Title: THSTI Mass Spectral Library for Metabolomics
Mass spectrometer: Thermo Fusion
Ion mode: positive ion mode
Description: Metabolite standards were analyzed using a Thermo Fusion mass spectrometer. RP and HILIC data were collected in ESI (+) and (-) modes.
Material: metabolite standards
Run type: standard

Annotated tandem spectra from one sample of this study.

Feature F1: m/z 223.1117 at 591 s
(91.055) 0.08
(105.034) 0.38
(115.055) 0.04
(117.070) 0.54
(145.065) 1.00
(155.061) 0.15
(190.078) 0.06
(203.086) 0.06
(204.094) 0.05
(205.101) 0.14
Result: C16H15O+; most likely C16H14O as [M+H]+. No structure assigned.
Peak assignments: m/z 205.101 C16H13+; m/z 145.065 C10H9O+; m/z 117.070 C9H9+; m/z 105.034 C7H5O+; m/z 91.055 C7H7+
Possible structures for C16H14O [M+H]+ (probability): Dypnone, CC(=CC(=O)c1ccccc1)c1ccccc1 (0.27); 2-methyl-1,3-diphenylprop-2-en-1-one, CC(=Cc1ccccc1)C(=O)c1ccccc1 (0.04); other (0.69)

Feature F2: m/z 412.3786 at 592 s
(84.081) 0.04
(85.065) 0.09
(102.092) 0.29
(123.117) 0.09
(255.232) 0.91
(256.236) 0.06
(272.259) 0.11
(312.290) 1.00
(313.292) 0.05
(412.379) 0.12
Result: C25H50NO3+; most likely C25H49NO3 as [M+H]+. No structure assigned. Likely class: Fatty Acyls.
Peak assignments: m/z 412.379 precursor; m/z 312.290 C19H38NO2+; m/z 272.259 C16H34NO2+; m/z 255.232 C16H31O2+; m/z 123.117 C9H15+; m/z 102.092 C5H12NO+; m/z 85.065 C5H9O+
Possible structures for C25H49NO3 [M+H]+ (probability): CCCCCCCCCCCCCC(=O)OCCN1C(C)(C)CC(O)CC1(C)C (in silico) (0.18); other (0.82)

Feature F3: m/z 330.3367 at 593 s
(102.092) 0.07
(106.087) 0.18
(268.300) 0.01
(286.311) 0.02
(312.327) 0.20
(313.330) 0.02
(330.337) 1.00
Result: Ion formula C20H44NO2+; adduct and structure open. Likely class: Fatty Acyls.
Peak assignments: m/z 330.337 precursor; m/z 312.327 C20H42NO+; m/z 286.311 C18H40NO+; m/z 268.300 C18H38N+

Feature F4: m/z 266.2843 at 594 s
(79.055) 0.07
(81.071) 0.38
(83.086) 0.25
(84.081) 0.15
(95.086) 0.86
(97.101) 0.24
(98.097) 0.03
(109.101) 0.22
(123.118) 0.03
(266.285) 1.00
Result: Ion formula C18H36N+; adduct and structure open.
Peak assignments: m/z 266.285 precursor; m/z 109.101 C8H13+; m/z 97.101 C7H13+; m/z 95.086 C7H11+; m/z 84.081 C5H10N+; m/z 83.086 C6H11+; m/z 81.071 C6H9+; m/z 79.055 C6H7+

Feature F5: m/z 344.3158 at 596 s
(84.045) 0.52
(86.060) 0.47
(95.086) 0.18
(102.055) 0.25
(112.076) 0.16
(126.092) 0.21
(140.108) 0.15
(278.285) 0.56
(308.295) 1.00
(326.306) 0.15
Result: C20H42NO3+; most likely C20H41NO3 as [M+H]+. No structure assigned.
Peak assignments: m/z 326.306 C20H40NO2+; m/z 308.295 C20H38NO+; m/z 278.285 C19H36N+; m/z 140.108 C8H14NO+; m/z 126.092 C7H12NO+; m/z 112.076 C6H10NO+; m/z 102.055 C4H8NO2+; m/z 95.086 C7H11+; m/z 86.060 C4H8NO+; m/z 84.045 C4H6NO+

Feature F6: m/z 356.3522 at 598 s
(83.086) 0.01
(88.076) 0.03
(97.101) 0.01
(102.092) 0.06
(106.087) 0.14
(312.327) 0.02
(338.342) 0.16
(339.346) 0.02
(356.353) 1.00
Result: Ion formula C22H46NO2+; adduct and structure open.
Peak assignments: m/z 356.353 precursor; m/z 338.342 C22H44NO+; m/z 312.327 C20H42NO+; m/z 106.087 C4H12NO2+; m/z 102.092 C5H12NO+; m/z 97.101 C7H13+; m/z 88.076 C4H10NO+; m/z 83.086 C6H11+
Possible structures (probability): n-oleyldiethanolamine, CCCCCCCCC=CCCCCCCCCN(CCO)CCO as [M+H]+ (0.49); 16-cyclohexylhexadecanoic acid, O=C(O)CCCCCCCCCCCCCCCC1CCCCC1 as [M+NH4]+ (0.14); other (0.37)

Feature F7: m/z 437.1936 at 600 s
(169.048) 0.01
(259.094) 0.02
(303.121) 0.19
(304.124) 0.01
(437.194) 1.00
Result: C24H30NaO6+; most likely C24H30O6 as [M+Na]+. No structure assigned.
Peak assignments: m/z 437.194 precursor; m/z 303.121 C15H20NaO5+; m/z 259.094 C13H16NaO4+
Possible structures for C24H30O6 [M+Na]+ (probability): Dimethyldibenzylidene sorbitol, Cc1ccc(C2OC3COC(c4ccc(C)c(C)c4)OC3C(C(O)CO)O2)cc1C (0.23); CCc1ccc(C2OC3COC(c4ccc(CC)cc4)OC3C(C(O)CO)O2)cc1 (0.05); Cc1ccc(C2OC3COC(c4ccc(C)cc4C)OC3C(C(O)CO)O2)c(C)c1 (0.05); Cc1ccc(C2OCC(C3OC(c4ccc(C)c(C)c4)OC3C(O)CO)O2)cc1C (0.04); other (0.63)

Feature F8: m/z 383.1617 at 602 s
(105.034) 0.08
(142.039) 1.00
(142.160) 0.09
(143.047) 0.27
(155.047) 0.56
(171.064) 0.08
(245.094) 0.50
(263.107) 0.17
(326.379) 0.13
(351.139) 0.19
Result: C24H24NaO3+; most likely C24H24O3 as [M+Na]+. No structure assigned.
Peak assignments: m/z 263.107 C18H15O2+; m/z 245.094 C16H14NaO+; m/z 155.047 C9H8NaO+; m/z 143.047 C8H8NaO+; m/z 142.039 C8H7NaO+•; m/z 105.034 C7H5O+

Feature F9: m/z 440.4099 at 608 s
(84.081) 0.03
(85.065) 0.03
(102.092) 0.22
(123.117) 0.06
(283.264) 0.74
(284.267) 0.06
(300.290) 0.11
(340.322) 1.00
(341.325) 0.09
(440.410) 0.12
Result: C27H54NO3+; most likely C27H53NO3 as [M+H]+. No structure assigned. Likely class: Fatty Acyls.
Peak assignments: m/z 440.410 precursor; m/z 340.322 C21H42NO2+; m/z 300.290 C18H38NO2+; m/z 283.264 C18H35O2+; m/z 123.117 C9H15+; m/z 102.092 C5H12NO+
Possible structures for C27H53NO3 [M+H]+ (probability): CCCCCCCCCCCCCCCC(=O)OCCN1C(C)(C)CC(O)CC1(C)C (in silico) (0.20); other (0.80)

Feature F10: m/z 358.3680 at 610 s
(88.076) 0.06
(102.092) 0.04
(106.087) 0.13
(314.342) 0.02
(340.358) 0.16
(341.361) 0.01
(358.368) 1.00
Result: Ion formula C22H48NO2+; adduct and structure open.
Peak assignments: m/z 358.368 precursor; m/z 340.358 C22H46NO+; m/z 314.342 C20H44NO+

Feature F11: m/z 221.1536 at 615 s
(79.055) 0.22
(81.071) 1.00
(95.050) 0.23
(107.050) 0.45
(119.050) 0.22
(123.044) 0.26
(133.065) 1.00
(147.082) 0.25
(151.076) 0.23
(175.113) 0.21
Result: C14H21O2+; most likely C14H20O2 as [M+H]+. No structure assigned.
Peak assignments: m/z 175.113 C12H15O+; m/z 151.076 C9H11O2+; m/z 147.082 C10H11O+; m/z 133.065 C9H9O+; m/z 123.044 C7H7O2+; m/z 119.050 C8H7O+; m/z 107.050 C7H7O+; m/z 95.050 C6H7O+; m/z 81.071 C6H9+; m/z 79.055 C6H7+
Possible structures for C14H20O2 [M+H]+ (probability): 1-(2-ethoxyphenyl)-4-methylpentan-1-one, CCOc1ccccc1C(=O)CCC(C)C (0.08); 1-(4-ethoxyphenyl)-4-methylpentan-1-one, CCOc1ccc(C(=O)CCC(C)C)cc1 (0.08); other (0.84)

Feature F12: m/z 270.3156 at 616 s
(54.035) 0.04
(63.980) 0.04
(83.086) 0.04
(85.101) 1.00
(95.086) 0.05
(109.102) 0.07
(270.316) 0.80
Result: Ion formula C18H40N+; adduct and structure open.
Peak assignments: m/z 270.316 precursor; m/z 85.101 C6H13+; m/z 83.086 C6H11+

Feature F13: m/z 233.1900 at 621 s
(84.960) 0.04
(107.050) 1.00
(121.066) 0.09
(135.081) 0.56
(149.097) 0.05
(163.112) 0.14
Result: Ion formula C16H25O+; adduct and structure open.
Peak assignments: m/z 163.112 C11H15O+; m/z 149.097 C10H13O+; m/z 135.081 C9H11O+; m/z 121.066 C8H9O+; m/z 107.050 C7H7O+

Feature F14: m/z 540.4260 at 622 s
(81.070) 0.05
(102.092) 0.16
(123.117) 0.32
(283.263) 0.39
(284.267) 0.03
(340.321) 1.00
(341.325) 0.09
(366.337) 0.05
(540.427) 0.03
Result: Ion formula C31H58NO6+; adduct and structure open. Likely class: Fatty Acyls.
Peak assignments: m/z 540.427 precursor; m/z 366.337 C23H44NO2+; m/z 340.321 C21H42NO2+; m/z 283.263 C18H35O2+; m/z 123.117 C9H15+; m/z 102.092 C5H12NO+; m/z 81.070 C6H9+

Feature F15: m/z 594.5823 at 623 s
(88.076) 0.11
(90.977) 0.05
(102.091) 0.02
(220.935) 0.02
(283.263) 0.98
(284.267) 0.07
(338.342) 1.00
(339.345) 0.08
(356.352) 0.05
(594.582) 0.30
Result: Ion formula C38H76NO3+; adduct and structure open.
Peak assignments: m/z 594.582 precursor; m/z 338.342 C22H44NO+; m/z 283.263 C18H35O2+; m/z 88.076 C4H10NO+

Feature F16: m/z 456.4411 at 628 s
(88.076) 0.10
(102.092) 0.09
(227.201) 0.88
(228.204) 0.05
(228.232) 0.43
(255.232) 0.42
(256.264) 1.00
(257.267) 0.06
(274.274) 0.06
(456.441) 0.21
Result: Ion formula probably C28H58NO3+.
Peak assignments: m/z 456.441 precursor; m/z 274.274 C16H36NO2+; m/z 256.264 C16H34NO+; m/z 255.232 C16H31O2+; m/z 228.232 C14H30NO+; m/z 227.201 C14H27O2+; m/z 102.092 C5H12NO+; m/z 88.076 C4H10NO+

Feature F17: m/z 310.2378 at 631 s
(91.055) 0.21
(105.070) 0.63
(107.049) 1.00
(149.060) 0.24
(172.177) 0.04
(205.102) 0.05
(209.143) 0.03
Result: Ion formula C18H32NO3+; adduct and structure open.
Peak assignments: m/z 149.060 C9H9O2+; m/z 107.049 C7H7O+; m/z 105.070 C8H9+; m/z 91.055 C7H7+

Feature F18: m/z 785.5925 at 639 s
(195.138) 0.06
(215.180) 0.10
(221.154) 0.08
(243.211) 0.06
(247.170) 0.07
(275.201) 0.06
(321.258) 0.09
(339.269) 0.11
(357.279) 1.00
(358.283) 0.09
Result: Ion formula C48H81O8+; adduct and structure open. Likely class: Steroids and steroid derivatives.
Peak assignments: m/z 357.279 C24H37O2+; m/z 339.269 C24H35O+; m/z 321.258 C24H33+; m/z 275.201 C18H27O2+; m/z 247.170 C16H23O2+; m/z 243.211 C18H27+; m/z 221.154 C14H21O2+; m/z 215.180 C16H23+; m/z 195.138 C12H19O2+
Possible structures for C24H40O4 [2M+H]+ (probability): Deoxycholic acid, CC(CCC(=O)O)C1CCC2C3CCC4CC(O)CCC4(C)C3CC(O)C12C (0.30); ChenoDeoxyCholic acid, CC(CCC(=O)O)C1CCC2C3C(O)CC4CC(O)CCC4(C)C3CCC12C (0.14); Hyodeoxycholic acid, CC(CCC(=O)O)C1CCC2C3CC(O)C4CC(O)CCC4(C)C3CCC12C (0.07); 1beta,3alpha-Dihydroxy-5beta-cholan-24-oic Acid, CC(CCC(=O)O)C1CCC2C3CCC4CC(O)CC(O)C4(C)C3CCC12C (0.04); CC(CCC(=O)O)C1CCC2C3CCC4CC(O)CCC4(C)C3C(O)CC12C (0.04); other (0.41)

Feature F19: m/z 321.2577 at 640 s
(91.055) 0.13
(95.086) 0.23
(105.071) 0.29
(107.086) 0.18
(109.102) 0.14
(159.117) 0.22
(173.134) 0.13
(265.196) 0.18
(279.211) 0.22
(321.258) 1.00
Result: Ion formula C24H33+; adduct and structure open.
Peak assignments: m/z 321.258 precursor; m/z 279.211 C21H27+; m/z 265.196 C20H25+; m/z 173.134 C13H17+; m/z 159.117 C12H15+; m/z 109.102 C8H13+; m/z 107.086 C8H11+; m/z 105.071 C8H9+; m/z 95.086 C7H11+; m/z 91.055 C7H7+
Possible structures for C24H36O2 [M+H-2H2O]+ (probability): CC12CCC(O)CC1=CC(O)C1C2CCC2(C)C(C3=CCCC3)CCC12 (0.30); CC#CC(C)(O)C1CCC2C3CC=C4CC(O)CCC4(C)C3CCC21C (0.09); C=CCC1(O)CC2C3CC=C4CC(O)CCC4(C)C3CCC2(C)C1=CC (0.03); other (0.58)

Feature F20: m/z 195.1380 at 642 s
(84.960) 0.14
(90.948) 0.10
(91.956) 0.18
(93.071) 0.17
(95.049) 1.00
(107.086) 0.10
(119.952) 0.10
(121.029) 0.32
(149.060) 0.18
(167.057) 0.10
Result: C12H19O2+; most likely C12H18O2 as [M+H]+. No structure assigned.
Peak assignments: m/z 107.086 C8H11+; m/z 95.049 C6H7O+; m/z 93.071 C7H9+
